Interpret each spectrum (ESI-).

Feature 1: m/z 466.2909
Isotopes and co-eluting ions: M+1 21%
196.0360 -> 9 [C5H11NO5P-]; 230.2366 -> 4; 269.2467 -> 100 [C17H33O2-]
Annotation?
Level 3: LPE 17:0 | C22H46NO7P | [M-H]-. Elutes at 2.6 min. Collision energy 25.

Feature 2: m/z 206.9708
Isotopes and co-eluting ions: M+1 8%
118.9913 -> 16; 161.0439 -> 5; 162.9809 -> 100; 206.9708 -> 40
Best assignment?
Unassigned. Elutes at 6.7 min. Collision energy 25.

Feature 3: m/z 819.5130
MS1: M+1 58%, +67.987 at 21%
281.2464 -> 100 [C18H33O2-]; 283.2406 -> 22 [C21H31-]; 327.2307 -> 49 [C22H31O2-]; 556.6425 -> 5; 635.4715 -> 4; 819.5098 -> 35 [C46H76O10P- (precursor)]
Annotation?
C46H76O10P-; most likely C46H77O10P as [M-H]-. No structure assigned. Elutes at 7.2 min. Collision energy 25.

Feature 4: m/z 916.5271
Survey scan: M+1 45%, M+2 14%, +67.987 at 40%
84.8906 -> 5; 104.1261 -> 4; 112.9838 -> 100 [C2H2NaO4-]; 144.8884 -> 4; 231.2547 -> 5; 240.8178 -> 5; 417.7677 -> 5; 640.4041 -> 4
What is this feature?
The ion is C48H80NNaO12P-. This ion alone may not settle the call. Elutes at 7.7 min. Collision energy 25.

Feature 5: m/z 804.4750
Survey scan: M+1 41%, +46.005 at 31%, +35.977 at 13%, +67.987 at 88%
78.9573 -> 4; 118.0357 -> 3; 152.9938 -> 34; 192.9868 -> 5 [C3H7NaO6P-]; 205.9826 -> 5 [C3H6NNaO6P-]; 230.7891 -> 3; 255.2307 -> 42 [C16H31O2-]; 262.0071 -> 9 [C6H10NNaO7P-]; 280.0180 -> 3 [C6H12NNaO8P-]; 303.2308 -> 13 [C20H31O2-]; 391.2231 -> 35; 431.2148 -> 7 [C19H37NaO7P-]; 439.2238 -> 5 [C30H31O3-]; 479.2113 -> 4; 518.2461 -> 38 [C22H42NNaO9P-]; 566.2501 -> 13; 717.4441 -> 14; 804.4744 -> 100 [C42H72NNaO10P- (precursor)]
Best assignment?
Lipid PS 36:4 (C42H74NO10P, [M+Na-2H]-); chains and positions are not fixed. This ion alone may not settle the call. Elutes at 8.1 min. Collision energy 25.

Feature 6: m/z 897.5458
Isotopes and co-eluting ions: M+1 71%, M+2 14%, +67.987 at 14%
76.1023 -> 7; 112.9845 -> 7; 129.1117 -> 7; 152.9932 -> 9; 241.0095 -> 26 [C6H10O8P-]; 252.9355 -> 7; 271.0587 -> 7 [C15H11O5-]; 278.1559 -> 6; 295.2621 -> 34 [C19H35O2-]; 303.2304 -> 27 [C20H31O2-]; 431.2528 -> 12 [C22H40O6P-]; 593.3079 -> 13; 897.5481 -> 100 [C48H82O13P- (precursor)]
What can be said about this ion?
Lipid: PI 19:1_20:4 (C48H83O13P, [M-H]-). Elutes at 8.6 min. Collision energy 25.

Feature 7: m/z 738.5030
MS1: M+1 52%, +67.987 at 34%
279.2308 -> 100 [C18H31O2-]; 476.2772 -> 5; 738.5051 -> 13 [C41H73NO8P- (precursor)]
Identity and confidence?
C41H73NO8P-; most likely C41H74NO8P as [M-H]-. No structure assigned. Class: Glycerophospholipids. Elutes at 8.7 min. Collision energy 25.

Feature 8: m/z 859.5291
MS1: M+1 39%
152.9937 -> 8 [C3H6O5P-]; 191.2116 -> 5; 222.9995 -> 8 [C6H8O7P-]; 241.0103 -> 29 [C6H10O8P-]; 255.2301 -> 15 [C16H31O2-]; 277.2155 -> 14 [C18H29O2-]; 283.2628 -> 8 [C18H35O2-]; 305.2463 -> 22 [C20H33O2-]; 391.2249 -> 13 [C26H31O3-]; 402.7415 -> 5; 461.2836 -> 6 [C20H46O9P-]; 553.2728 -> 9 [C25H46O11P-]; 581.2963 -> 5; 810.7230 -> 6; 859.5296 -> 100 [C45H80O13P- (precursor)]
Which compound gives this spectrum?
PI 36:3, C45H81O13P, [M-H]-; phosphatidylinositol by its class-specific fragments. Sum composition; the individual chains are not resolved. Elutes at 8.8 min. Collision energy 25.

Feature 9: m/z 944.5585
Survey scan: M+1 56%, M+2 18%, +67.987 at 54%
112.9838 -> 100 [C2H2NaO4-]
Which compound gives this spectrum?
The ion is C50H84NNaO12P-. This ion alone may not settle the call. Elutes at 8.8 min. Collision energy 25.

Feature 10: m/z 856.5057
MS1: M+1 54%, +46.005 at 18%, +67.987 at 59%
78.9571 -> 3; 152.9939 -> 40; 205.9816 -> 4 [C3H6NNaO6P-]; 262.0088 -> 10; 280.0179 -> 7 [C6H12NNaO8P-]; 283.2629 -> 53 [C18H35O2-]; 327.2305 -> 12 [C22H31O2-]; 419.2538 -> 39; 459.2451 -> 5 [C21H41NaO7P-]; 463.2210 -> 4; 503.2166 -> 2 [C27H36O7P-]; 546.2779 -> 44; 590.2495 -> 12 [C30H41NO9P-]; 769.4727 -> 16; 856.5063 -> 100 [C46H76NNaO10P- (precursor)]
Best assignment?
The ion is C46H76NNaO10P-. This ion alone may not settle the call. Elutes at 9.0 min. Collision energy 25.

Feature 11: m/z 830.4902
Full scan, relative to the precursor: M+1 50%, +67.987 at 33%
140.0103 -> 6; 229.1941 -> 5 [C17H25-]; 255.2310 -> 65 [C16H31O2-]; 283.2411 -> 38 [C21H31-]; 327.2306 -> 100 [C22H31O2-]; 452.2742 -> 16; 762.5034 -> 70 [C43H73NO8P- loss of CHNaO2]
Best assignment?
Lipid PE 38:6 (C43H74NO8P, [M-H+HCOONa]-); chains and positions are not fixed. This ion alone may not settle the call. Elutes at 9.0 min. Collision energy 25.

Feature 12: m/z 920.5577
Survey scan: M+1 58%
112.9838 -> 100 [C2H2NaO4-]
Annotation?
The ion is C48H84NNaO12P-. This ion alone may not settle the call. Elutes at 9.1 min. Collision energy 25.

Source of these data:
Source: Mus musculus
Instrument: Thermo Q Exactive Plus Orbitrap
Material: liver
Time: 16 weeks
Method: negative mode, reversed phase C18
Genotype: wild type
Treatment: normal diet
This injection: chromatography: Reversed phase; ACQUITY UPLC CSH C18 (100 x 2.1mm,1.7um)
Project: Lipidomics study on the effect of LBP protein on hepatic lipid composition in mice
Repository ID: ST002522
